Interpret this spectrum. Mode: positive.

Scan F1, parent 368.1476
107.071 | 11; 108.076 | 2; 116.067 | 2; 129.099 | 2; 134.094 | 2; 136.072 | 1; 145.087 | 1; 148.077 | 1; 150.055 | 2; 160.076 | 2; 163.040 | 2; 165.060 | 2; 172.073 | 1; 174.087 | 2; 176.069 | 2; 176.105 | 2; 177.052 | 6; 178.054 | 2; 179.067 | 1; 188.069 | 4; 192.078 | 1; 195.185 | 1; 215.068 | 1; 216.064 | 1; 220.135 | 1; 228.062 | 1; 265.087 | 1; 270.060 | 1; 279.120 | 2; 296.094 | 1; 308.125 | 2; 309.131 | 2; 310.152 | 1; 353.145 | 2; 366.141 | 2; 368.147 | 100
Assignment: Unknown. tR 2.9 min.

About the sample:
Organism: Homo sapiens
Acquired on: maXis
Preparation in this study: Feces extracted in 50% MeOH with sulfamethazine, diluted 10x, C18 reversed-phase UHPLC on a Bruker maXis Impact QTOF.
Sample metadata: method: C18 RP-UHPLC, Bruker maXis Impact; material: feces; extract: 50% methanol; clinical group: HIV infection with opioid and methamphetamine addiction; treatment: no buffer
Title: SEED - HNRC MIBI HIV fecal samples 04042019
